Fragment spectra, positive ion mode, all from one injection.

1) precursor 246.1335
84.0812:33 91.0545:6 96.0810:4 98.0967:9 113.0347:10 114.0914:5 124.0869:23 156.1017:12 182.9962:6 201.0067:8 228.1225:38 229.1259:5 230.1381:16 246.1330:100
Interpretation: The ion is C11H20NO5+. Another ion of the same compound would help confirm this. Retention 5.9 min.
Annotated peaks: 84.0812 = C5H10N+; 91.0545 = C7H7+; 96.0810 = C6H10N+; 98.0967 = C6H12N+; 114.0914 = C6H12NO+; 156.1017 = C8H14NO2+ (C3H6O3 lost); 228.1225 = C11H18NO4+ (H2O lost); 246.1330 = C11H20NO5+ (precursor)

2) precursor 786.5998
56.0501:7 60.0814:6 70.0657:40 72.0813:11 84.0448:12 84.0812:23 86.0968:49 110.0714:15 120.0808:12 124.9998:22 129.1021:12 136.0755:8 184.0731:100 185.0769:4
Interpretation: PC 36:2, C44H84NO8P, [M+H]+; phosphatidylcholine by its class-specific fragments. Retention 5.9 min.
Annotated peaks: 56.0501 = C3H6N+; 60.0814 = C3H10N+; 70.0657 = C4H8N+; 72.0813 = C4H10N+; 84.0448 = C4H6NO+; 84.0812 = C5H10N+; 86.0968 = C5H12N+; 120.0808 = C8H10N+; 124.9998 = C2H6O4P+; 136.0755 = C8H10NO+; 184.0731 = C5H15NO4P+

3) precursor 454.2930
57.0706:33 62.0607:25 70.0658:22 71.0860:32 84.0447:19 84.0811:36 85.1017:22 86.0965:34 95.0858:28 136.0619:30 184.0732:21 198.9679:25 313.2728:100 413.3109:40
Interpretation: The ion is C21H45NO7P+. Class: Glycerophospholipids. Retention 5.9 min.
Annotated peaks: 57.0706 = C4H9+; 62.0607 = C2H8NO+; 70.0658 = C4H8N+; 71.0860 = C5H11+; 84.0447 = C4H6NO+; 84.0811 = C5H10N+; 85.1017 = C6H13+; 86.0965 = C5H12N+; 95.0858 = C7H11+; 184.0732 = C5H15NO4P+; 313.2728 = C19H37O3+

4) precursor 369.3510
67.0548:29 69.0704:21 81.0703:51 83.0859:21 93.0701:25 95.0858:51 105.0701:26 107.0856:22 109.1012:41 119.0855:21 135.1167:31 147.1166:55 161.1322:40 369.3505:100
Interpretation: The ion is C27H45+. Retention 6.0 min.
Annotated peaks: 67.0548 = C5H7+; 69.0704 = C5H9+; 81.0703 = C6H9+; 83.0859 = C6H11+; 93.0701 = C7H9+; 95.0858 = C7H11+; 105.0701 = C8H9+; 107.0856 = C8H11+; 109.1012 = C8H13+; 119.0855 = C9H11+; 135.1167 = C10H15+; 147.1166 = C11H15+; 161.1322 = C12H17+; 369.3505 = C27H45+ (precursor)

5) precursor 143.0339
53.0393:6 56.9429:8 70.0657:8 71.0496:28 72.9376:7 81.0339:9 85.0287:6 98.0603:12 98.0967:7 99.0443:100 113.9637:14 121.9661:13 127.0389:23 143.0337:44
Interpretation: The ion is C6H7O4+. Retention 6.0 min.
Annotated peaks: 53.0393 = C4H5+ (C2H2O4 lost); 71.0496 = C4H7O+ (C2O3 lost); 81.0339 = C5H5O+ (CH2O3 lost); 85.0287 = C4H5O2+ (C2H2O2 lost); 99.0443 = C5H7O2+ (CO2 lost); 143.0337 = C6H7O4+ (precursor)

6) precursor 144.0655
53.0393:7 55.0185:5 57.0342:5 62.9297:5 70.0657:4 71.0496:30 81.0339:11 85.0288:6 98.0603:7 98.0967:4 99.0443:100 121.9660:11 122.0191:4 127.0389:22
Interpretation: The ion is C6H10NO3+. Retention 6.0 min.
Possible structures for C6H6O3 [M+NH4]+ (probability): 3-hydroxy-5-methylfuran-2-carbaldehyde, Cc1cc(O)c(C=O)o1 (0.08); 2-methyl-5-methylenefuran-3,4-dione, C=C1OC(C)C(=O)C1=O (0.07); not listed (0.85)
Annotated peaks: 53.0393 = C4H5+ (C2H5NO3 lost); 55.0185 = C3H3O+ (C3H7NO2 lost); 57.0342 = C3H5O+ (C3H5NO2 lost); 71.0496 = C4H7O+ (C2H3NO2 lost); 81.0339 = C5H5O+ (CH5NO2 lost); 85.0288 = C4H5O2+ (C2H5NO lost); 99.0443 = C5H7O2+ (CH3NO lost); 127.0389 = C6H7O3+ (NH3 lost)

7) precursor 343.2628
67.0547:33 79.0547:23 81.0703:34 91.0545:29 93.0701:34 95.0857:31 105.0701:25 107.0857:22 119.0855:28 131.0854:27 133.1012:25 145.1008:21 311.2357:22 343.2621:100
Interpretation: The ion is C23H35O2+. Retention 6.0 min.
Annotated peaks: 67.0547 = C5H7+; 79.0547 = C6H7+; 81.0703 = C6H9+; 91.0545 = C7H7+; 93.0701 = C7H9+; 95.0857 = C7H11+; 105.0701 = C8H9+; 107.0857 = C8H11+; 119.0855 = C9H11+; 131.0854 = C10H11+; 133.1012 = C10H13+; 145.1008 = C11H13+; 343.2621 = C23H35O2+ (precursor)

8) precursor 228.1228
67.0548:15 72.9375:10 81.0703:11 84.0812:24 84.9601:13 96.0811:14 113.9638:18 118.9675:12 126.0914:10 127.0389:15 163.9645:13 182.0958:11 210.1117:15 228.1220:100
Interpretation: The ion is C11H18NO4+. Retention 6.1 min.
Annotated peaks: 67.0548 = C5H7+; 81.0703 = C6H9+; 84.0812 = C5H10N+; 96.0811 = C6H10N+; 126.0914 = C7H12NO+; 127.0389 = C6H7O3+; 210.1117 = C11H16NO3+ (H2O lost); 228.1220 = C11H18NO4+ (precursor)

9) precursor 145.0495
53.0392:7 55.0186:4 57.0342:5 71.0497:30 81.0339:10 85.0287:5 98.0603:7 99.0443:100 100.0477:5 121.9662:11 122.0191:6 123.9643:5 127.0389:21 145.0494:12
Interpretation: The ion is C6H9O4+. Retention 6.1 min.
Annotated peaks: 53.0392 = C4H5+ (C2H4O4 lost); 55.0186 = C3H3O+ (C3H6O3 lost); 57.0342 = C3H5O+ (C3H4O3 lost); 71.0497 = C4H7O+ (C2H2O3 lost); 81.0339 = C5H5O+ (CH2O2 + H2O lost); 85.0287 = C4H5O2+ (C2H4O2 lost); 99.0443 = C5H7O2+ (CH2O2 lost); 127.0389 = C6H7O3+ (H2O lost); 145.0494 = C6H9O4+ (precursor)

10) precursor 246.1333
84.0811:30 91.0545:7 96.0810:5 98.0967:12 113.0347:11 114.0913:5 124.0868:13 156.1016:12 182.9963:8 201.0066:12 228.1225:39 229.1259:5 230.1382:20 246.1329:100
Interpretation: The ion is C11H20NO5+. Another ion of the same compound would help confirm this. Retention 6.1 min.
Annotated peaks: 84.0811 = C5H10N+; 91.0545 = C7H7+; 96.0810 = C6H10N+; 98.0967 = C6H12N+; 114.0913 = C6H12NO+; 156.1016 = C8H14NO2+ (C3H6O3 lost); 228.1225 = C11H18NO4+ (H2O lost); 246.1329 = C11H20NO5+ (precursor)

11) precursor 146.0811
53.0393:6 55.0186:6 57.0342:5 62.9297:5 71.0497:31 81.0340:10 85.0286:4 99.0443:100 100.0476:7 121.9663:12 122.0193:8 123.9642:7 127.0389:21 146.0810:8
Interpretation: Best ion formula, uncertain: C6H12NO3+. Retention 6.1 min.
Annotated peaks: 53.0393 = C4H5+ (C2H7NO3 lost); 55.0186 = C3H3O+ (C3H9NO2 lost); 57.0342 = C3H5O+ (C3H7NO2 lost); 71.0497 = C4H7O+ (C2H5NO2 lost); 81.0340 = C5H5O+ (CH7NO2 lost); 85.0286 = C4H5O2+ (C2H7NO lost); 99.0443 = C5H7O2+ (CH5NO lost); 146.0810 = C6H12NO3+ (precursor)

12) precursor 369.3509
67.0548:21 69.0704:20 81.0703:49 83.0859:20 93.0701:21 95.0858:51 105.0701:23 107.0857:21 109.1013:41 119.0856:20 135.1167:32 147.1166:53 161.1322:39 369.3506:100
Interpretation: The ion is C27H45+. Class: Steroids and steroid derivatives. Retention 6.2 min.
Annotated peaks: 67.0548 = C5H7+; 69.0704 = C5H9+; 81.0703 = C6H9+; 83.0859 = C6H11+; 93.0701 = C7H9+; 95.0858 = C7H11+; 105.0701 = C8H9+; 107.0857 = C8H11+; 109.1013 = C8H13+; 119.0856 = C9H11+; 135.1167 = C10H15+; 147.1166 = C11H15+; 161.1322 = C12H17+; 369.3506 = C27H45+ (precursor)

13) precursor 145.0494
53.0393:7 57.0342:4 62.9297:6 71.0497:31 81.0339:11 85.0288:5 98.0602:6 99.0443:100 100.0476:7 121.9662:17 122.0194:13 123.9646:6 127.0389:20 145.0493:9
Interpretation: The ion is C6H9O4+. Retention 6.2 min.
Annotated peaks: 53.0393 = C4H5+ (C2H4O4 lost); 57.0342 = C3H5O+ (C3H4O3 lost); 71.0497 = C4H7O+ (C2H2O3 lost); 81.0339 = C5H5O+ (CH2O2 + H2O lost); 85.0288 = C4H5O2+ (C2H4O2 lost); 99.0443 = C5H7O2+ (CH2O2 lost); 127.0389 = C6H7O3+ (H2O lost); 145.0493 = C6H9O4+ (precursor)

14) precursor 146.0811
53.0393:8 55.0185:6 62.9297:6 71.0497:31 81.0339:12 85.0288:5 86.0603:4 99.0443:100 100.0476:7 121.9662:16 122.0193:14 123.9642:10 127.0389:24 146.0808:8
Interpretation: Best ion formula, uncertain: C6H12NO3+. Retention 6.3 min.
Annotated peaks: 53.0393 = C4H5+ (C2H7NO3 lost); 55.0185 = C3H3O+ (C3H9NO2 lost); 71.0497 = C4H7O+ (C2H5NO2 lost); 81.0339 = C5H5O+ (CH7NO2 lost); 85.0288 = C4H5O2+ (C2H7NO lost); 86.0603 = C4H8NO+ (C2H4O2 lost); 99.0443 = C5H7O2+ (CH5NO lost); 146.0808 = C6H12NO3+ (precursor)

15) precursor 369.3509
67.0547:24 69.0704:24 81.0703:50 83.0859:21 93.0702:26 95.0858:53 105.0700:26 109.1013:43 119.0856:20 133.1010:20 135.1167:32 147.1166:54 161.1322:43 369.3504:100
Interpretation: The ion is C27H45+. Retention 6.3 min.
Annotated peaks: 67.0547 = C5H7+; 69.0704 = C5H9+; 81.0703 = C6H9+; 83.0859 = C6H11+; 93.0702 = C7H9+; 95.0858 = C7H11+; 105.0700 = C8H9+; 109.1013 = C8H13+; 119.0856 = C9H11+; 133.1010 = C10H13+; 135.1167 = C10H15+; 147.1166 = C11H15+; 161.1322 = C12H17+; 369.3504 = C27H45+ (precursor)

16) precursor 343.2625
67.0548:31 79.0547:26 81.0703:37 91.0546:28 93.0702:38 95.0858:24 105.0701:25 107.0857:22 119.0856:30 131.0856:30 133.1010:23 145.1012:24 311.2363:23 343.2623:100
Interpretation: The ion is C23H35O2+. Retention 6.4 min.
Annotated peaks: 67.0548 = C5H7+; 79.0547 = C6H7+; 81.0703 = C6H9+; 91.0546 = C7H7+; 93.0702 = C7H9+; 95.0858 = C7H11+; 105.0701 = C8H9+; 107.0857 = C8H11+; 119.0856 = C9H11+; 131.0856 = C10H11+; 133.1010 = C10H13+; 145.1012 = C11H13+; 311.2363 = C22H31O+ (CH4O lost); 343.2623 = C23H35O2+ (precursor)

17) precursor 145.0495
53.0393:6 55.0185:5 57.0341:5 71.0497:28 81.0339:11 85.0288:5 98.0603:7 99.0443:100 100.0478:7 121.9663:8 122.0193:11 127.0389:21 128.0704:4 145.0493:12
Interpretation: The ion is C6H9O4+. Retention 6.4 min.
Annotated peaks: 53.0393 = C4H5+ (C2H4O4 lost); 55.0185 = C3H3O+ (C3H6O3 lost); 57.0341 = C3H5O+ (C3H4O3 lost); 71.0497 = C4H7O+ (C2H2O3 lost); 81.0339 = C5H5O+ (CH2O2 + H2O lost); 85.0288 = C4H5O2+ (C2H4O2 lost); 99.0443 = C5H7O2+ (CH2O2 lost); 127.0389 = C6H7O3+ (H2O lost); 145.0493 = C6H9O4+ (precursor)

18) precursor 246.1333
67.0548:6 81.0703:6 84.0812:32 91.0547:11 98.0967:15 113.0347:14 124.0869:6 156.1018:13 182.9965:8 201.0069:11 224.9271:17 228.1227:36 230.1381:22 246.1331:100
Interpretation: Best ion formula, uncertain: C11H20NO5+. Another ion of the same compound would help confirm this. Retention 6.4 min.
Annotated peaks: 67.0548 = C5H7+; 81.0703 = C6H9+; 84.0812 = C5H10N+; 91.0547 = C7H7+; 98.0967 = C6H12N+; 156.1018 = C8H14NO2+ (C3H6O3 lost); 228.1227 = C11H18NO4+ (H2O lost); 246.1331 = C11H20NO5+ (precursor)

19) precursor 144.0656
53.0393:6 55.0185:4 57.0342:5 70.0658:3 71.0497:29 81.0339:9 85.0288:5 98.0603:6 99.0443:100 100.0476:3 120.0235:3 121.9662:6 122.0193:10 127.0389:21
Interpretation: The ion is C6H10NO3+. Retention 6.5 min.
Possible structures for C6H6O3 [M+NH4]+ (probability): 3-hydroxy-5-methylfuran-2-carbaldehyde, Cc1cc(O)c(C=O)o1 (0.08); 2-methyl-5-methylenefuran-3,4-dione, C=C1OC(C)C(=O)C1=O (0.07); not listed (0.85)
Annotated peaks: 53.0393 = C4H5+ (C2H5NO3 lost); 55.0185 = C3H3O+ (C3H7NO2 lost); 57.0342 = C3H5O+ (C3H5NO2 lost); 71.0497 = C4H7O+ (C2H3NO2 lost); 81.0339 = C5H5O+ (CH5NO2 lost); 85.0288 = C4H5O2+ (C2H5NO lost); 99.0443 = C5H7O2+ (CH3NO lost); 127.0389 = C6H7O3+ (NH3 lost)

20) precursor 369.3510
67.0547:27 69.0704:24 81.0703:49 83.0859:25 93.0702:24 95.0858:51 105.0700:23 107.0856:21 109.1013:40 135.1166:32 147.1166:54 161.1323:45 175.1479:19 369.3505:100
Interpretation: The ion is C27H45+. Retention 6.5 min.
Annotated peaks: 67.0547 = C5H7+; 69.0704 = C5H9+; 81.0703 = C6H9+; 83.0859 = C6H11+; 93.0702 = C7H9+; 95.0858 = C7H11+; 105.0700 = C8H9+; 107.0856 = C8H11+; 109.1013 = C8H13+; 135.1166 = C10H15+; 147.1166 = C11H15+; 161.1323 = C12H17+; 175.1479 = C13H19+; 369.3505 = C27H45+ (precursor)

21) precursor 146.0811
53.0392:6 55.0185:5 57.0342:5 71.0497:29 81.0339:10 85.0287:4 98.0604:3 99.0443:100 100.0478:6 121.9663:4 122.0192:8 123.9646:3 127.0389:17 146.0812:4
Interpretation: The ion is C6H12NO3+. Retention 6.5 min.
Annotated peaks: 53.0392 = C4H5+ (C2H7NO3 lost); 55.0185 = C3H3O+ (C3H9NO2 lost); 57.0342 = C3H5O+ (C3H7NO2 lost); 71.0497 = C4H7O+ (C2H5NO2 lost); 81.0339 = C5H5O+ (CH7NO2 lost); 85.0287 = C4H5O2+ (C2H7NO lost); 99.0443 = C5H7O2+ (CH5NO lost); 146.0812 = C6H12NO3+ (precursor)

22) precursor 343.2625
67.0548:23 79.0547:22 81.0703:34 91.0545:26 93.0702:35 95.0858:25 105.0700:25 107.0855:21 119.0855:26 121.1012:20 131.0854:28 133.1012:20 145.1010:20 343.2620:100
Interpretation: The ion is C23H35O2+. Retention 6.6 min.
Annotated peaks: 67.0548 = C5H7+; 79.0547 = C6H7+; 81.0703 = C6H9+; 91.0545 = C7H7+; 93.0702 = C7H9+; 95.0858 = C7H11+; 105.0700 = C8H9+; 107.0855 = C8H11+; 119.0855 = C9H11+; 121.1012 = C9H13+; 131.0854 = C10H11+; 133.1012 = C10H13+; 145.1010 = C11H13+; 343.2620 = C23H35O2+ (precursor)

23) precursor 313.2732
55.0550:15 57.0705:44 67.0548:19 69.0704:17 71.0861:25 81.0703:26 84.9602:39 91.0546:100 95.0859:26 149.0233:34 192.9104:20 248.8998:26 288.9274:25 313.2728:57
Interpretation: The ion is C19H37O3+. Retention 6.6 min.
Annotated peaks: 55.0550 = C4H7+; 57.0705 = C4H9+; 67.0548 = C5H7+; 69.0704 = C5H9+; 71.0861 = C5H11+; 81.0703 = C6H9+; 91.0546 = C7H7+; 95.0859 = C7H11+; 313.2728 = C19H37O3+ (precursor)

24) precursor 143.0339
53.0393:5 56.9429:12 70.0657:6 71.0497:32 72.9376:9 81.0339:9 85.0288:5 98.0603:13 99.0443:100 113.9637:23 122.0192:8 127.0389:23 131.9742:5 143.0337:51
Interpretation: The ion is C6H7O4+. Retention 6.6 min.
Annotated peaks: 53.0393 = C4H5+ (C2H2O4 lost); 71.0497 = C4H7O+ (C2O3 lost); 81.0339 = C5H5O+ (CH2O3 lost); 85.0288 = C4H5O2+ (C2H2O2 lost); 99.0443 = C5H7O2+ (CO2 lost); 143.0337 = C6H7O4+ (precursor)

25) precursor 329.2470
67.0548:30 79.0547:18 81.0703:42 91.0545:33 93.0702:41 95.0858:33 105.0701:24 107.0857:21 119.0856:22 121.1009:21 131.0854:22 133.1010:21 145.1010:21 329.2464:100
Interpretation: The ion is C22H33O2+. Retention 6.6 min.
Annotated peaks: 67.0548 = C5H7+; 79.0547 = C6H7+; 81.0703 = C6H9+; 91.0545 = C7H7+; 93.0702 = C7H9+; 95.0858 = C7H11+; 105.0701 = C8H9+; 107.0857 = C8H11+; 119.0856 = C9H11+; 121.1009 = C9H13+; 131.0854 = C10H11+; 133.1010 = C10H13+; 145.1010 = C11H13+; 329.2464 = C22H33O2+ (precursor)

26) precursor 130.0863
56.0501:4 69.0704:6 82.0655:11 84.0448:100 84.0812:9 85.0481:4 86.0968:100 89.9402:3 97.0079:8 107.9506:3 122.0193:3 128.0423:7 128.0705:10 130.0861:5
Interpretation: The ion is C6H12NO2+. Retention 6.6 min.
Annotated peaks: 69.0704 = C5H9+ (CH3NO2 lost); 82.0655 = C5H8N+ (CH4O2 lost); 84.0448 = C4H6NO+ (C2H6O lost); 84.0812 = C5H10N+ (CH2O2 lost); 86.0968 = C5H12N+ (CO2 lost); 130.0861 = C6H12NO2+ (precursor)

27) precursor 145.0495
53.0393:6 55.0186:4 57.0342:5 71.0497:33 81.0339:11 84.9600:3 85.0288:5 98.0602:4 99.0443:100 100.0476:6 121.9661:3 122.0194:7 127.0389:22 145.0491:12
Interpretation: The ion is C6H9O4+. Retention 6.6 min.
Annotated peaks: 53.0393 = C4H5+ (C2H4O4 lost); 55.0186 = C3H3O+ (C3H6O3 lost); 57.0342 = C3H5O+ (C3H4O3 lost); 71.0497 = C4H7O+ (C2H2O3 lost); 81.0339 = C5H5O+ (CH2O2 + H2O lost); 85.0288 = C4H5O2+ (C2H4O2 lost); 99.0443 = C5H7O2+ (CH2O2 lost); 127.0389 = C6H7O3+ (H2O lost); 145.0491 = C6H9O4+ (precursor)

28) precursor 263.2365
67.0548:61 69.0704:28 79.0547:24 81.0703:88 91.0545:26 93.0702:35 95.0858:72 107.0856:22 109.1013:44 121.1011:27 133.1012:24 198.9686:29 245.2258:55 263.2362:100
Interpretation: The ion is C18H31O+. Retention 6.7 min.
Annotated peaks: 67.0548 = C5H7+; 69.0704 = C5H9+; 79.0547 = C6H7+; 81.0703 = C6H9+; 91.0545 = C7H7+; 93.0702 = C7H9+; 95.0858 = C7H11+; 107.0856 = C8H11+; 109.1013 = C8H13+; 121.1011 = C9H13+; 133.1012 = C10H13+; 245.2258 = C18H29+ (H2O lost); 263.2362 = C18H31O+ (precursor)

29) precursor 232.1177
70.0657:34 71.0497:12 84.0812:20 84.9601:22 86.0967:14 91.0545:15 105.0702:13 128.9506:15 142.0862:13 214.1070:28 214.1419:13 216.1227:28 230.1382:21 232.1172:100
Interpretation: Best ion formula, uncertain: C10H18NO5+. Another ion of the same compound would help confirm this. Retention 6.7 min.
Annotated peaks: 70.0657 = C4H8N+; 71.0497 = C4H7O+; 84.0812 = C5H10N+; 86.0967 = C5H12N+; 91.0545 = C7H7+; 105.0702 = C8H9+; 142.0862 = C7H12NO2+ (C3H6O3 lost); 214.1070 = C10H16NO4+ (H2O lost); 232.1172 = C10H18NO5+ (precursor)

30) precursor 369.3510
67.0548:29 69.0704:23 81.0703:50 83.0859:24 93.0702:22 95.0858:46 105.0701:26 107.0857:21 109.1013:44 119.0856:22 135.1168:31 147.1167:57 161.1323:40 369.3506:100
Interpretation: The ion is C27H45+. Retention 6.7 min.
Annotated peaks: 67.0548 = C5H7+; 69.0704 = C5H9+; 81.0703 = C6H9+; 83.0859 = C6H11+; 93.0702 = C7H9+; 95.0858 = C7H11+; 105.0701 = C8H9+; 107.0857 = C8H11+; 109.1013 = C8H13+; 119.0856 = C9H11+; 135.1168 = C10H15+; 147.1167 = C11H15+; 161.1323 = C12H17+; 369.3506 = C27H45+ (precursor)

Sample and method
Organism or sample type: Mus musculus
Instrument: Q Exactive Plus
Study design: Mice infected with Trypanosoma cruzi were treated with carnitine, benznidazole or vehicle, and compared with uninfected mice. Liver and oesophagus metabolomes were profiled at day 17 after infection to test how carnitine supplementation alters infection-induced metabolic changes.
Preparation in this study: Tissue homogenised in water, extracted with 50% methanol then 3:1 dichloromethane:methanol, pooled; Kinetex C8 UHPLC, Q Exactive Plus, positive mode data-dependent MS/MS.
Strain: C3H/HeJ
Time: 17 days after infection
Material: liver
Health: acute Chagas disease
Treatment: infected, benznidazole
Method: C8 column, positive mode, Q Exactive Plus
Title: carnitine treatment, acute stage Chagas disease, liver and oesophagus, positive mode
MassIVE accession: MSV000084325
